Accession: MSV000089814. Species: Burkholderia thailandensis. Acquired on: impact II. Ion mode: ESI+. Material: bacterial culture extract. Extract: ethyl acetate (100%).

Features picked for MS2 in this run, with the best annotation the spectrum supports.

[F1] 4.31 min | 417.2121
strong (>30%): 70.064 [C4H8N+] 127.086 [C6H11N2O+] 155.081 [C7H11N2O2+] 176.070 [C10H10NO2+] 302.150 417.213 [C21H29N4O5+ precursor]
medium (5-30%): 86.096 [C5H12N+] 116.070 [C5H10NO2+] 120.080 [C8H10N+] 128.088 159.112 [C7H15N2O2+] 187.107 [C8H15N2O3+] 263.138 [C14H19N2O3+] 274.155 303.152
weak (<5%): 71.067 72.080 117.074 156.084 217.133 229.155 247.129 264.141 300.191
Ion C21H29N4O5+, likely [M+H]+ of C21H28N4O5; structure open. Likely class: Polypeptides.
Structure candidates for C21H28N4O5 [M+H]+, most likely first: 0.22 NCC(=O)N1CCCC1C(=O)NC(Cc1ccccc1)C(=O)N1CCCC1C(=O)O (in silico); 0.78 not listed

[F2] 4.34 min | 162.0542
strong (>30%): 162.054 [C9H8NO2+ precursor]
medium (5-30%): 89.038 [C7H5+] 116.049 [C8H6N+] 144.044 [C9H6NO+]
weak (<5%): 92.049 [C6H6N+]
Ion C9H8NO2+, likely [M+H]+ of C9H7NO2; structure open. Likely class: Quinolines and derivatives.

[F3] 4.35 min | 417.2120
strong (>30%): 70.064 [C4H8N+] 127.086 [C6H11N2O+] 155.081 [C7H11N2O2+] 176.070 [C10H10NO2+] 302.149 [C16H20N3O3+] 417.214 [C21H29N4O5+ precursor]
medium (5-30%): 116.070 [C5H10NO2+] 120.080 [C8H10N+] 128.089 156.084 263.139 274.154 [C15H20N3O2+] 303.153
weak (<5%): 71.068 86.096 [C5H12N+] 126.090 159.112 [C7H15N2O2+] 177.073 217.134 229.156
Ion C21H29N4O5+, likely [M+H]+ of C21H28N4O5; structure open. Likely class: Polypeptides.
Structure candidates for C21H28N4O5 [M+H]+, most likely first: 0.22 NCC(=O)N1CCCC1C(=O)NC(Cc1ccccc1)C(=O)N1CCCC1C(=O)O (in silico); 0.78 not listed

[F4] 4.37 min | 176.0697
strong (>30%): 130.065 [C9H8N+] 176.070 [C10H10NO2+ precursor]
medium (5-30%): 103.053 [C8H7+] 120.044 [C7H6NO+] 140.049 [C10H6N+] 158.060 [C10H8NO+]
weak (<5%): 77.038 83.012 [C4H3O2+] 92.049 [C6H6N+] 104.055 121.047 128.049 130.028 131.049 [C9H7O+] 131.068 141.053 159.063
Ion formula C10H10NO2+; adduct and structure open. Likely class: Quinolines and derivatives.

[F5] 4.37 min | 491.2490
strong (>30%): 70.064 [C4H8N+] 263.139 [C14H19N2O3+]
medium (5-30%): 72.080 [C4H10N+] 201.123 [C9H17N2O3+] 229.118 [C10H17N2O4+] 245.128 [C14H17N2O2+] 264.142 491.249 [C24H35N4O7+ precursor]
weak (<5%): 71.067 84.044 102.054 [C4H8NO2+] 120.080 166.086 181.097 209.092 217.133 246.131 265.144 392.181
Ion formula C24H35N4O7+; adduct and structure open. Likely class: Carboxylic acids and derivatives.

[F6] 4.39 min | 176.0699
strong (>30%): 130.065 [C9H8N+] 176.070 [C10H10NO2+ precursor]
medium (5-30%): 103.054 [C8H7+] 120.044 [C7H6NO+] 140.049 [C10H6N+] 158.060 [C10H8NO+]
weak (<5%): 77.038 [C6H5+] 83.012 [C4H3O2+] 92.049 [C6H6N+] 102.034 104.055 121.047 128.049 130.028 131.049 [C9H7O+] 131.068 141.052 159.063
Ion formula C10H10NO2+; adduct and structure open. Likely class: Quinolines and derivatives.

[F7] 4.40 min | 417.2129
strong (>30%): 127.086 [C6H11N2O+] 155.081 [C7H11N2O2+] 176.070 [C10H10NO2+] 302.150
medium (5-30%): 70.064 [C4H8N+] 116.070 [C5H10NO2+] 120.080 [C8H10N+] 263.140 [C17H17N3+•] 274.154 [C15H20N3O2+] 303.153 417.213 [C21H29N4O5+ precursor]
weak (<5%): 128.090 156.085
Ion C21H29N4O5+, likely [M+H]+ of C21H28N4O5; structure open. Likely class: Polypeptides.
Structure candidates for C21H28N4O5 [M+H]+, most likely first: 0.22 NCC(=O)N1CCCC1C(=O)NC(Cc1ccccc1)C(=O)N1CCCC1C(=O)O (in silico); 0.78 not listed

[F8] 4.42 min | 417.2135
strong (>30%): 127.086 [C6H11N2O+] 155.081 [C7H11N2O2+] 176.070 [C10H10NO2+]
medium (5-30%): 70.064 [C4H8N+] 116.070 [C5H10NO2+] 120.080 [C8H10N+] 263.139 302.149 [C16H20N3O3+] 303.153 417.213 [C21H29N4O5+ precursor]
weak (<5%): 126.092 128.090 156.084 274.154
Ion C21H29N4O5+, likely [M+H]+ of C21H28N4O5; structure open. Likely class: Polypeptides.
Structure candidates for C21H28N4O5 [M+H]+, most likely first: 0.22 NCC(=O)N1CCCC1C(=O)NC(Cc1ccccc1)C(=O)N1CCCC1C(=O)O (in silico); 0.78 not listed
